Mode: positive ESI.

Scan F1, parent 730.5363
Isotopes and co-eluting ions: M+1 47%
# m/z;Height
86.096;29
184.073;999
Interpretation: Composition C40H77NO8P+; not identified further. (p = 1.00). RT = 868 s CE 27.5.

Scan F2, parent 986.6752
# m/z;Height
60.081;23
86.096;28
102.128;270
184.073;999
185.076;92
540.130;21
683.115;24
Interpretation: Unassigned. RT = 869 s CE 27.5.

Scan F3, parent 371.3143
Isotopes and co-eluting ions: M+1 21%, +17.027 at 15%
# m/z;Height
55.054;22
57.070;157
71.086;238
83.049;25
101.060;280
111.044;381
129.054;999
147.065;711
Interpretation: Putatively Di(2-ethylhexyl) adipate (C22H42O4, [M+H]+): CCCCC(CC)COC(=O)CCCCC(=O)OCC(CC)CCCC. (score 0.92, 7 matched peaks). RT = 870 s CE 27.5.
Peaks: m/z 55.054 C4H7+; m/z 57.070 C4H9+ from *CCCC; m/z 71.086 C5H11+; m/z 101.060 C5H9O2+; m/z 111.044 C6H7O2+; m/z 129.054 C6H9O3+; m/z 147.065 C6H11O4+

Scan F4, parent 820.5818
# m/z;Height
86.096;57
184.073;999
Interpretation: C47H83NO8P+; most likely C47H82NO8P as [M+H]+. No structure assigned. (p = 0.96). RT = 870 s CE 27.5.
Peaks: m/z 86.096 C5H12N+

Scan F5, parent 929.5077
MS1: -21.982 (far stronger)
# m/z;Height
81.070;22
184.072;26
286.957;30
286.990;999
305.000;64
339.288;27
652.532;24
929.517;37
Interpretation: Not annotated. RT = 872 s CE 27.5.

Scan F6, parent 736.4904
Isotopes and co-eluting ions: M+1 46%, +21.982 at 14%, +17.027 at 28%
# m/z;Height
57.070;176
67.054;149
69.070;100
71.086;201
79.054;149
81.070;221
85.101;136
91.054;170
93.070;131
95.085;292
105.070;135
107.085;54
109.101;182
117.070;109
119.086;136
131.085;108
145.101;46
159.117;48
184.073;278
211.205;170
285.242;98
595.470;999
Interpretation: Composition C41H71NO8P+; not identified further. Class: Glycerophospholipids. (p = 1.00). RT = 873 s CE 27.5.
Peaks: m/z 57.070 C4H9+; m/z 67.054 C5H7+; m/z 69.070 C5H9+; m/z 71.086 C5H11+; m/z 79.054 C6H7+; m/z 81.070 C6H9+; m/z 85.101 C6H13+; m/z 91.054 C7H7+; m/z 93.070 C7H9+; m/z 95.085 C7H11+; m/z 105.070 C8H9+; m/z 107.085 C8H11+; m/z 109.101 C8H13+; m/z 117.070 C9H9+; m/z 119.086 C9H11+; m/z 131.085 C10H11+; m/z 145.101 C11H13+; m/z 159.117 C12H15+; m/z 211.205 C14H27O+; m/z 285.242 C17H33O3+; m/z 595.470 C39H63O4+

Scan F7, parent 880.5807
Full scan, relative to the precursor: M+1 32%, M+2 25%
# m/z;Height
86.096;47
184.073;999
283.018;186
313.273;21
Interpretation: Lipid: PC 44:11 (C52H82NO8P, [M+H]+). RT = 873 s CE 27.5.
Peaks: m/z 86.096 C5H12N+

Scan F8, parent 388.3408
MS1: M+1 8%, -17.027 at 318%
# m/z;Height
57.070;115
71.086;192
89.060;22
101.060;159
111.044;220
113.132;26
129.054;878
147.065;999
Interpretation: Composition C22H46NO4+; not identified further. (p = 1.00). RT = 873 s CE 27.5.
Peaks: m/z 57.070 C4H9+; m/z 71.086 C5H11+; m/z 101.060 C5H9O2+; m/z 111.044 C6H7O2+; m/z 129.054 C6H9O3+; m/z 147.065 C6H11O4+

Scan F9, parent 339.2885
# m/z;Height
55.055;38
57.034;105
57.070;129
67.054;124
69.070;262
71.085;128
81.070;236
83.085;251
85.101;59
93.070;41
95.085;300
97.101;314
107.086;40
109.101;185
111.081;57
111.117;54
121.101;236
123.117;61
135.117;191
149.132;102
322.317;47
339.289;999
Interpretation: Composition C21H39O3+; not identified further. May be an in-source fragment. (p = 1.00). RT = 873 s CE 27.5.
Peaks: m/z 55.055 C4H7+; m/z 57.034 C3H5O+; m/z 57.070 C4H9+; m/z 67.054 C5H7+; m/z 69.070 C5H9+; m/z 71.085 C5H11+; m/z 81.070 C6H9+; m/z 83.085 C6H11+; m/z 85.101 C6H13+; m/z 93.070 C7H9+; m/z 95.085 C7H11+; m/z 97.101 C7H13+; m/z 107.086 C8H11+; m/z 109.101 C8H13+; m/z 111.081 C7H11O+; m/z 111.117 C8H15+; m/z 121.101 C9H13+; m/z 123.117 C9H15+; m/z 135.117 C10H15+; m/z 149.132 C11H17+; m/z 339.289 C21H39O3+ precursor

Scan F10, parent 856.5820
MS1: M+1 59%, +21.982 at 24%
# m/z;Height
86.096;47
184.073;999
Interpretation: [M+H]+ of PC 42:9, C50H82NO8P. (p = 0.97). RT = 874 s CE 27.5.
Peaks: m/z 86.096 C5H12N+

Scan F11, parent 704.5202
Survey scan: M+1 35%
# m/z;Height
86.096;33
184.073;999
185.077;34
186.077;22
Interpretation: [M+H]+ of PC 30:1, C38H74NO8P. (p = 0.98). RT = 874 s CE 27.5.

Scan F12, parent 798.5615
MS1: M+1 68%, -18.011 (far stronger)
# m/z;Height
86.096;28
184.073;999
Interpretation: [M+H]+ of PC 36:4;O, C44H80NO9P. (p = 0.98). RT = 874 s CE 27.5.

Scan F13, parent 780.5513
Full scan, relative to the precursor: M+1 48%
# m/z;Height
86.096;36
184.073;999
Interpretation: C44H79NO8P+; most likely C44H78NO8P as [M+H]+. No structure assigned. Class: Glycerophospholipids. (p = 1.00). RT = 877 s CE 27.5.

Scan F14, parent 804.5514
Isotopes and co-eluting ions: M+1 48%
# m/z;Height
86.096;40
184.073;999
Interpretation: [M+H]+ of PC 38:7, C46H78NO8P. (p = 1.00). RT = 877 s CE 27.5.

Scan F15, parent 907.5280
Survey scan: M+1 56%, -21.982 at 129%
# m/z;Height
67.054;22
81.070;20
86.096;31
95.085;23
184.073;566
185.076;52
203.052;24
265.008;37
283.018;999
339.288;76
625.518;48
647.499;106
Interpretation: No annotation. RT = 878 s CE 27.5.

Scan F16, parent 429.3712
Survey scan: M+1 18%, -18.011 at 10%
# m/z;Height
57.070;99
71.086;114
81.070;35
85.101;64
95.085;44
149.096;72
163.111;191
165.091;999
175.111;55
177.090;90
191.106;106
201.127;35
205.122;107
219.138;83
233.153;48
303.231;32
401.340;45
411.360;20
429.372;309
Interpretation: Composition C29H49O2+; not identified further. (p = 0.99). RT = 879 s CE 27.5.
Peaks: m/z 57.070 C4H9+; m/z 71.086 C5H11+; m/z 85.101 C6H13+; m/z 95.085 C7H11+; m/z 149.096 C10H13O+; m/z 163.111 C11H15O+; m/z 165.091 C10H13O2+; m/z 175.111 C12H15O+; m/z 177.090 C11H13O2+; m/z 191.106 C12H15O2+; m/z 205.122 C13H17O2+; m/z 219.138 C14H19O2+; m/z 233.153 C15H21O2+; m/z 401.340 C27H45O2+; m/z 429.372 C29H49O2+ precursor

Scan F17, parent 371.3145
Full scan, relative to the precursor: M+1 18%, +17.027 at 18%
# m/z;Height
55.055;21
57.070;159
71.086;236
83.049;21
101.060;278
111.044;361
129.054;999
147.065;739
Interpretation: C22H42O4, seen as [M+H]+. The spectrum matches Di(2-ethylhexyl) adipate, CCCCC(CC)COC(=O)CCCCC(=O)OCC(CC)CCCC (MSI level 2). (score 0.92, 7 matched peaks). RT = 881 s CE 27.5.
Peaks: m/z 55.055 C4H7+; m/z 57.070 C4H9+ from *CCCC; m/z 71.086 C5H11+; m/z 101.060 C5H9O2+; m/z 111.044 C6H7O2+; m/z 129.054 C6H9O3+; m/z 147.065 C6H11O4+

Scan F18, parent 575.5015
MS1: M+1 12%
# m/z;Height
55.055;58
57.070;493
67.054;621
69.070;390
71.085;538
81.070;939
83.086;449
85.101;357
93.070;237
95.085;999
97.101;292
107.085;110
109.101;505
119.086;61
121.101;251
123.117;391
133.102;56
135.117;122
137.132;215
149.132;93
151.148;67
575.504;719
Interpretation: C37H67O4+; most likely C37H68O5 as [M+H-H2O]+. No structure assigned. Class: Glycerolipids. (p = 0.94). RT = 881 s CE 27.5.
Peaks: m/z 55.055 C4H7+; m/z 57.070 C4H9+; m/z 67.054 C5H7+; m/z 69.070 C5H9+; m/z 71.085 C5H11+; m/z 81.070 C6H9+; m/z 83.086 C6H11+; m/z 85.101 C6H13+; m/z 93.070 C7H9+; m/z 95.085 C7H11+; m/z 97.101 C7H13+; m/z 107.085 C8H11+; m/z 109.101 C8H13+; m/z 119.086 C9H11+; m/z 121.101 C9H13+; m/z 123.117 C9H15+; m/z 133.102 C10H13+; m/z 135.117 C10H15+; m/z 137.132 C10H17+; m/z 149.132 C11H17+; m/z 151.148 C11H19+; m/z 575.504 C37H67O4+ precursor

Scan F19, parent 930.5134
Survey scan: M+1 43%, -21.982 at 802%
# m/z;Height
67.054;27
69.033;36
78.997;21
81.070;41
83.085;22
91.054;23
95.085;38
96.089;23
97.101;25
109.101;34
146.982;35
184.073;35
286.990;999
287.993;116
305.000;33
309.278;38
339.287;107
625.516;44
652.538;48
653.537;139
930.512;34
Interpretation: Not annotated. RT = 882 s CE 27.5.

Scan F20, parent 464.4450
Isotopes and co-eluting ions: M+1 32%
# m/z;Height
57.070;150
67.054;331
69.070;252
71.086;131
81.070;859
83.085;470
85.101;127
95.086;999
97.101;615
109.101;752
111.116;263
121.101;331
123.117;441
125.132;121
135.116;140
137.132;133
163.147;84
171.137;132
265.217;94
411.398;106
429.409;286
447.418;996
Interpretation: Composition C30H58NO2+; not identified further. (p = 0.99). RT = 882 s CE 27.5.
Peaks: m/z 57.070 C4H9+; m/z 67.054 C5H7+; m/z 69.070 C5H9+; m/z 71.086 C5H11+; m/z 81.070 C6H9+; m/z 83.085 C6H11+; m/z 85.101 C6H13+; m/z 95.086 C7H11+; m/z 97.101 C7H13+; m/z 109.101 C8H13+; m/z 111.116 C8H15+; m/z 121.101 C9H13+; m/z 123.117 C9H15+; m/z 125.132 C9H17+; m/z 135.116 C10H15+; m/z 137.132 C10H17+; m/z 171.137 C10H19O2+; m/z 265.217 C17H29O2+; m/z 411.398 C30H51+; m/z 429.409 C30H53O+; m/z 447.418 C30H55O2+

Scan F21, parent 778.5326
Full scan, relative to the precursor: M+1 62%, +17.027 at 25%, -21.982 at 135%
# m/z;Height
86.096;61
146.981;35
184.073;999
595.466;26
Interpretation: C44H77NO8P+; most likely C44H76NO8P as [M+H]+. No structure assigned. (p = 0.97). RT = 883 s CE 27.5.
Peaks: m/z 86.096 C5H12N+

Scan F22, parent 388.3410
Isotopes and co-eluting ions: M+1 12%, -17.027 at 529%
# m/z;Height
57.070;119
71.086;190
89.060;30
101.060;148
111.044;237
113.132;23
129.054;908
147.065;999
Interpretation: Composition C22H46NO4+; not identified further. Class: Fatty Acyls. (p = 1.00). RT = 884 s CE 27.5.
Peaks: m/z 57.070 C4H9+; m/z 71.086 C5H11+; m/z 101.060 C5H9O2+; m/z 111.044 C6H7O2+; m/z 129.054 C6H9O3+; m/z 147.065 C6H11O4+

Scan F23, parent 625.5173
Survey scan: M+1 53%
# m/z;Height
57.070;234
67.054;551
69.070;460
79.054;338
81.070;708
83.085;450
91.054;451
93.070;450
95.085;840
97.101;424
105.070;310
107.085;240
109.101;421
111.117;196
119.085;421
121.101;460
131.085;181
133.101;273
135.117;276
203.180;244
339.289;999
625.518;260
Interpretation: Composition C41H69O4+; not identified further. (p = 0.99). RT = 885 s CE 27.5.
Peaks: m/z 57.070 C4H9+; m/z 67.054 C5H7+; m/z 69.070 C5H9+; m/z 79.054 C6H7+; m/z 81.070 C6H9+; m/z 83.085 C6H11+; m/z 91.054 C7H7+; m/z 93.070 C7H9+; m/z 95.085 C7H11+; m/z 97.101 C7H13+; m/z 105.070 C8H9+; m/z 107.085 C8H11+; m/z 109.101 C8H13+; m/z 111.117 C8H15+; m/z 119.085 C9H11+; m/z 121.101 C9H13+; m/z 131.085 C10H11+; m/z 133.101 C10H13+; m/z 135.117 C10H15+; m/z 203.180 C15H23+; m/z 339.289 C21H39O3+; m/z 625.518 C41H69O4+ precursor

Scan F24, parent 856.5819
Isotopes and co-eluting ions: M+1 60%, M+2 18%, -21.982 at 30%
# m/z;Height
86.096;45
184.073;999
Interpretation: Level 3: PC 42:9 | C50H82NO8P | [M+H]+. RT = 885 s CE 27.5.
Peaks: m/z 86.096 C5H12N+

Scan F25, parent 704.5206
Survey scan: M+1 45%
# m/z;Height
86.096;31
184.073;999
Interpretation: [M+H]+ of PC 30:1, C38H74NO8P. (p = 0.98). RT = 885 s CE 27.5.

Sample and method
Instrument: Thermo Q Exactive Orbitrap
Sample: method: positive mode; run type: pooled QC; treatment: Control Diet; chromatography: Reversed phase; Imtakt Cadenza CD-C18 (150 x 2.1mm, 3um); material: Heart
Project: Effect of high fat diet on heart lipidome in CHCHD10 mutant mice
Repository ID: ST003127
